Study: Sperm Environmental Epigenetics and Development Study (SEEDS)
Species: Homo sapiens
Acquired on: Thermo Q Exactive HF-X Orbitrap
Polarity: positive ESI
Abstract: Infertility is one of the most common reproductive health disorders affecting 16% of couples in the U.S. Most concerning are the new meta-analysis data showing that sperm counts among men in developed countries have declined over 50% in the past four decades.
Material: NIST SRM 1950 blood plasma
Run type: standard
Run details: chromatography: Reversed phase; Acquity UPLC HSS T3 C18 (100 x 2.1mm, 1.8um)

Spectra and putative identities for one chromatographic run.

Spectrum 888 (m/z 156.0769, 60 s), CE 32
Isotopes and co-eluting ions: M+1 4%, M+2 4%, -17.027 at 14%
69.0449(792) [C3H5N2+ loss of C3H5NO2]  70.0289(43) [C3H4NO+ loss of C3H6N2O]  81.0450(28) [C4H5N2+ (piece *Cn1cccn1)]  83.0601(56) [C4H7N2+ (piece *Cn1cccn1)]  88.0394(955) [C3H6NO2+ loss of C3H4N2]  110.0716(999) [C5H8N3+ loss of CH2O2]  110.0970(22)  112.0075(40)  128.0699(23)  130.0171(54)  156.0768(468) [C6H10N3O2+ precursor]
-> Level 2: 3-(1-Pyrazolyl)-alanine | C6H9N3O2 | [M+H]+ | NC(Cn1cccn1)C(=O)O Regioisomers cannot be ruled out by MS2. Belongs to Organic acids and derivatives / Carboxylic acids and derivatives.

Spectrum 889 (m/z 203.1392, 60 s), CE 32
60.0812(30)  72.0445(25)  85.0285(249) [C4H5O2+ loss of C5H14N2O]  100.0758(999) [C5H10NO+ loss of C4H9NO2]  104.9636(27)  112.1121(57) [C7H14N+ loss of C2H5NO3]  122.9757(40)  125.1079(48) [C7H13N2+ loss of C2H6O3]  126.0915(122) [C7H12NO+ loss of C2H7NO2]  129.1387(77) [C7H17N2+ loss of C2H2O3]  140.9864(44)  143.1181(34)  145.0502(45)  158.9959(31)  185.1294(53) [C9H17N2O2+ loss of H2O]  186.1118(46) [C9H16NO3+ loss of NH3]  203.1392(522) [C9H19N2O3+ precursor]
-> The ion is C9H19N2O3+.
Possible structures for C9H18N2O3 [M+H]+ (probability): N-Acetylisoputreanine, CC(=O)NCCCNCCCC(=O)O 18% | other 82%

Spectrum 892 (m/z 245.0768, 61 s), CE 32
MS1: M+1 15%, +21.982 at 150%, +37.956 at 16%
82.0291(63) [C4H4NO+ loss of C5H9NO5]  84.0441(23) [C4H6NO+ loss of C5H7NO5]  96.0441(25) [C5H6NO+ loss of C4H7NO5]  100.0394(44) [C4H6NO2+ loss of C5H7NO4]  112.0396(34) [C5H6NO2+ loss of C4H7NO4]  120.0447(83) [C7H6NO+ loss of C2H7NO5]  125.0347(773) [C5H5N2O2+ loss of C4H8O4]  138.0556(20) [C7H8NO2+ loss of C2H5NO4]  139.0503(71) [C6H7N2O2+ loss of C3H6O4]  148.0395(113) [C8H6NO2+ loss of CH7NO4]  151.0506(83) [C7H7N2O2+ loss of C2H6O4]  153.0660(40) [C7H9N2O2+ loss of C2H4O4]  155.0453(614) [C6H7N2O3+ loss of C3H6O3]  163.0504(232) [C8H7N2O2+ loss of CH6O4]  166.0498(91) [C8H8NO3+ loss of CH5NO3]  167.0452(288) [C7H7N2O3+ loss of C2H6O3]  179.0452(359) [C8H7N2O3+ loss of CH6O3]  181.0609(42) [C8H9N2O3+ loss of CH2O2 + H2O]  191.0452(748) [C9H7N2O3+ loss of 3 H2O]  209.0558(999) [C9H9N2O4+ loss of 2 H2O]  245.0750(102) [C9H13N2O6+ precursor]
-> [M+H]+, C9H12N2O6, OCC1OC(c2cnc(O)nc2O)C(O)C1O, Pseudouridine [level 2] Isomers are not excluded. (Nucleosides, nucleotides, and analogues / Nucleoside and nucleotide analogues)

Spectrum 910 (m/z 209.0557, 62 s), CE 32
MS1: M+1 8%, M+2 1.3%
82.0290(105) [C4H4NO+ loss of C5H5NO3]  92.0494(34)  96.0442(28)  100.0396(62) [C4H6NO2+ loss of C5H3NO2]  120.0447(99) [C7H6NO+ loss of C2H3NO3]  125.0348(999) [C5H5N2O2+ loss of C4H4O2]  138.0553(29)  139.0506(93) [C6H7N2O2+ loss of C3H2O2]  148.0396(165) [C8H6NO2+ loss of CH3NO2]  153.0679(43)  163.0502(329) [C8H7N2O2+ loss of CH2O2]  166.0500(123) [C8H8NO3+ loss of HNCO]  167.0454(327) [C7H7N2O3+ loss of C2H2O]  181.0614(48) [C8H9N2O3+ loss of CO]  190.9495(40)  191.0453(786) [C9H7N2O3+ loss of H2O]  209.0554(763) [C9H9N2O4+ precursor]
-> The ion is C9H9N2O4+.

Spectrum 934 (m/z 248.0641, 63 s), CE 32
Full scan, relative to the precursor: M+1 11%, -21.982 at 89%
134.0325(144) [C4H5N3NaO+ loss of C5H6O3]  135.0024(20)  136.0074(19)  230.0534(56) [C9H9N3NaO3+ loss of H2O]  248.0640(999) [C9H11N3NaO4+ precursor]
-> The ion is C9H11N3NaO4+.
Possible structures for C9H11N3O4 [M+Na]+ (probability): 3'-deoxy-3',4'-didehydro-cytidine, Nc1ccn(C2OC(CO)=CC2O)c(=O)n1 13% | Nc1ccn(C2OC3COC2C3O)c(=O)n1 9% | other 78%

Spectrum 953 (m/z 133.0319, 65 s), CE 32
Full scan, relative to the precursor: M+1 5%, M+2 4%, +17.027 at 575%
53.0390(24)  56.9426(23)  57.0337(42) [C3H5O+ loss of C2H4OS]  58.9953(54) [C2H3S+ loss of C3H6O2]  61.0109(463) [C2H5S+ loss of C3H4O2]  74.9896(37)  75.0262(37)  77.0057(36)  85.0111(57) [C4H5S+ loss of CH4O2]  85.0284(133) [C4H5O2+ loss of CH4S]  87.0264(999) [C4H7S+ loss of CH2O2]  91.0204(28)  105.0004(65) [C3H5O2S+ loss of C2H4]  105.0366(57) [C4H9OS+ loss of CO]  133.0318(667) [C5H9O2S+ precursor]
-> The ion is C5H9O2S+. Likely class: Lactones.

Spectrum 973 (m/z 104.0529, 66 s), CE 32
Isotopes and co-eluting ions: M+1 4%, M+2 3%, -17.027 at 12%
56.0498(446) [C3H6N+ loss of CH4S]  58.0654(115) [C3H8N+ loss of CH2S]  60.0811(345) [C3H10N+ loss of CS]  61.0109(999) [C2H5S+ loss of C2H5N]  72.9366(48)  86.9534(26)  104.0551(26)
-> The ion is C4H10NS+. May be an in-source fragment.

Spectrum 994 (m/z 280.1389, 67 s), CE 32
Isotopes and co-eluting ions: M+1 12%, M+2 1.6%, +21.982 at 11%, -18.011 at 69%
72.0809(125) [C4H10N+]  84.0809(56) [C5H10N+ loss of C6H12O7]  104.1072(35)  116.9632(50)  118.0863(150) [C5H12NO2+ loss of C6H10O5]  127.0395(49) [C6H7O3+ loss of C5H15NO4]  130.0863(104) [C6H12NO2+ loss of C5H10O5]  133.9662(93)  143.0582(32)  151.9766(69)  174.9694(36)  177.9922(119)  179.9716(54)  188.9844(39)  198.1127(103) [C10H16NO3+ loss of CH6O4]  205.9876(114)  216.1232(422) [C10H18NO4+ loss of CH2O2 + H2O]  221.0186(87)  233.9833(38)  234.1335(105) [C10H20NO5+ loss of CH2O2]  244.1180(398) [C11H18NO5+ loss of 2 H2O]  262.1285(999) [C11H20NO6+ loss of H2O]
-> Ion C11H22NO7+, likely [M+H]+ of C11H21NO7; structure open. Likely class: Carboxylic acids and derivatives.
Possible structures for C11H21NO7 [M+H]+ (probability): N-(1-Deoxy-1-fructosyl)valine, CC(C)C(NCC1(O)OC(CO)C(O)C1O)C(=O)O 15% | CC(C)C(NCC(=O)C(O)C(O)C(O)CO)C(=O)O 8% | N-(1-deoxy-fructopyranos-1-yl)-valine betaine, CC(C)C(NCC1(O)OCC(O)C(O)C1O)C(=O)O 7% | other 70%

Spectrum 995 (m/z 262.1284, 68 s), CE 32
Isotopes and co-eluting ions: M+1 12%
69.0335(38) [C4H5O+ loss of C7H15NO5]  72.0809(250) [C4H10N+ loss of C7H10O6]  84.0810(126) [C5H10N+ loss of C6H10O6]  85.0287(45) [C4H5O2+ loss of C7H15NO4]  87.0319(43)  97.0285(73) [C5H5O2+ loss of C6H15NO4]  102.0914(71) [C5H12NO+ loss of C6H8O5]  112.0394(36) [C5H6NO2+ loss of C6H14O4]  114.0914(42) [C6H12NO+ loss of C5H8O5]  118.0863(268) [C5H12NO2+ loss of C6H8O4]  127.0393(116) [C6H7O3+ loss of C5H13NO3]  130.0864(200) [C6H12NO2+ loss of C5H8O4]  143.0579(71)  150.0914(45) [C9H12NO+ loss of C2H8O5]  161.0680(74)  180.1008(36)  196.0967(60) [C10H14NO3+ loss of CH6O3]  198.1127(218) [C10H16NO3+ loss of CH2O2 + H2O]  216.1231(774) [C10H18NO4+ loss of CH2O2]  234.1338(137) [C10H20NO5+ loss of CO]  244.1179(665) [C11H18NO5+ loss of H2O]  262.1285(999) [C11H20NO6+ precursor]
-> The ion is C11H20NO6+. Likely class: Carboxylic acids and derivatives.

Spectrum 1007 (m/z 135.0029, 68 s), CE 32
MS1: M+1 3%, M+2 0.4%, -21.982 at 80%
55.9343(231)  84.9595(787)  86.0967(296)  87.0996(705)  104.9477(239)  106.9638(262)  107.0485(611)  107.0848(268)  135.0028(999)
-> No confident match or formula.

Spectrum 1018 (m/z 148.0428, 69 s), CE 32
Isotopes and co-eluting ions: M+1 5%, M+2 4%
58.9953(497) [C2H3S+ loss of C3H7NO2]  76.0217(309) [C2H6NS+ loss of C3H4O2]  84.0438(47) [C4H6NO+ loss of CH4OS]  84.9590(78)  85.0107(790) [C4H5S+ loss of CH5NO2]  86.9899(674) [C3H3OS+ loss of C2H7NO]  102.0372(992) [C4H8NS+ loss of CH2O2]  103.9394(74)  105.0009(579) [C3H5O2S+ loss of C2H5N]  106.9921(72)  111.0234(83)  121.0279(83)  130.0272(76)  131.0163(999) [C5H7O2S+ loss of NH3]  131.0384(31)  148.0421(980) [C5H10NO2S+ precursor]
-> The ion is C5H10NO2S+. Likely class: Carboxylic acids and derivatives.

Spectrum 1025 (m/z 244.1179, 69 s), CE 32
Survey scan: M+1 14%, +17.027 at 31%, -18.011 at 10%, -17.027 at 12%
72.0809(75) [C4H10N+ loss of C7H8O5]  72.9366(39)  97.0285(221) [C5H5O2+ loss of C6H13NO3]  99.9008(39)  100.9404(47)  112.0393(129) [C5H6NO2+ loss of C6H12O3]  143.0580(198)  150.0914(139) [C9H12NO+ loss of C2H6O4]  154.0871(82) [C8H12NO2+ loss of C3H6O3]  160.0644(37)  168.1035(48)  185.9141(43)  196.0978(144) [C10H14NO3+ loss of CH4O2]  198.1125(538) [C10H16NO3+ loss of CH2O2]  225.9963(58)  229.9279(59)  244.1193(999) [C11H18NO5+ precursor]
-> The ion is C11H18NO5+. Likely class: Carboxylic acids and derivatives.

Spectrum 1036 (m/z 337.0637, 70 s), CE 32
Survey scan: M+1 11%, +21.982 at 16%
141.0409(35)  169.0356(999) [C5H5N4O3+ loss of C5H4N4O3]
-> The ion is C10H9N8O6+.

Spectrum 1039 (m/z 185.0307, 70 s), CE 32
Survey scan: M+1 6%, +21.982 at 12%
69.9922(26)  71.0241(257) [C2H3N2O+ loss of C3H2N2O3]  99.0193(37)  114.0299(191) [C3H4N3O2+ loss of C2HNO2]  141.0397(36)  142.0248(999) [C4H4N3O3+ loss of HNCO]  167.0203(30)  185.0302(102) [C5H5N4O4+ precursor]
-> Ion C5H5N4O4+, likely [M+H]+ of C5H4N4O4; structure open. Likely class: Imidazopyrimidines.
Possible structures for C5H4N4O4 [M+H]+ (probability): 5-Hydroxyisourate, O=C1N=C(O)C2(O)NC(O)=NC2=N1 36% | 1,3,6,8-Tetraazaspiro[4.4]nonane-2,4,7,9-tetrone, O=C1NC(=O)C2(N1)NC(=O)NC2=O 22% | 4-hydroxy-3,9-dihydropurine-2,6,8-trione, O=C1N=C2C(=O)NC(=O)NC2(O)N1 10% | O=C1NC(=O)C23NC(=O)NC2(N1)O3 7% | 8,8-dihydroxy-3H-purine-2,6-dione, O=c1[nH]c(=O)c2c([nH]1)=NC(O)(O)N=2 7% | other 18%

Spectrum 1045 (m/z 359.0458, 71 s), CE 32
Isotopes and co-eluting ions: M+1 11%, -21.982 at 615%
191.0177(999) [C5H4N4NaO3+ loss of C5H4N4O3]  227.0262(40)  245.0354(41)  252.0231(24)  308.9423(24)  316.0216(22)  326.9476(80)  334.0339(74)  340.9671(183)
-> The ion is C10H8N8NaO6+. This ion alone may not settle the call.

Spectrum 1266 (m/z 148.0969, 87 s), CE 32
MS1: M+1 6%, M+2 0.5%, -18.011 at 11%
56.0496(299) [C3H6N+ loss of C3H8O3]  58.0654(552) [C3H8N+ loss of C3H6O3]  59.0491(41) [C3H7O+ loss of C3H7NO2]  65.0376(33)  74.0236(205) [C2H4NO2+ loss of C4H10O]  74.0599(294) [C3H8NO+ loss of C3H6O2]  84.0445(143) [C4H6NO+ loss of C2H8O2]  84.9596(153)  85.0285(35)  93.0126(42)  102.0551(922) [C4H8NO2+ loss of C2H6O]  102.0912(999) [C5H12NO+ loss of CH2O2]  103.9396(68)  106.9919(96)  111.0231(98)  121.0108(40)  121.0288(151)  124.1608(36)  139.0186(39)  148.0973(327) [C6H14NO3+ precursor]
-> The ion is C6H14NO3+. Likely class: Carboxylic acids and derivatives.

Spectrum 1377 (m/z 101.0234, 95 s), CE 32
55.0182(490) [C3H3O+ loss of CH2O2]  55.0546(244)  57.0702(91)  58.0653(44)  59.0494(280)  72.0441(20)  73.0285(999) [C3H5O2+ loss of CO]  83.0492(32)  83.0856(112)  85.0288(57)  86.9924(29)  87.0676(27)  101.0229(271) [C4H5O3+ precursor]
-> The ion is C4H5O3+.
Possible structures for C4H6O4 [M+H-H2O]+ (probability): Succinic acid, O=C(O)CCC(=O)O 30% | Methylmalonic acid, CC(C(=O)O)C(=O)O 6% | other 64%

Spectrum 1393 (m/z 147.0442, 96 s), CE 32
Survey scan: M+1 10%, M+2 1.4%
91.0543(160) [C7H7+ loss of C2O2]  103.0542(68) [C8H7+ loss of CO2]  119.0493(999) [C8H7O+ loss of CO]  147.0441(510) [C9H7O2+ precursor]
-> The ion is C9H7O2+. May be an in-source fragment.

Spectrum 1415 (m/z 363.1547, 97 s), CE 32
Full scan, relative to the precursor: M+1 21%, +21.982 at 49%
119.0494(79) [C8H7O+]  123.0434(90) [C7H7O2+]  136.0761(594) [C8H10NO+]  165.0549(759) [C9H9O3+ loss of C9H14N2O3]  182.0812(999) [C9H12NO3+ loss of C9H11NO3]
-> The ion is C18H23N2O6+. Likely class: Carboxylic acids and derivatives.

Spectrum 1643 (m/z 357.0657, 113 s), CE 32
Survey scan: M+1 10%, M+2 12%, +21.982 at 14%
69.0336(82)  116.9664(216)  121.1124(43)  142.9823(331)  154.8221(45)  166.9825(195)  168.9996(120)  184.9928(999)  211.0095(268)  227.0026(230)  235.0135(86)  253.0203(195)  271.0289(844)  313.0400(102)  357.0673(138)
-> No annotation.
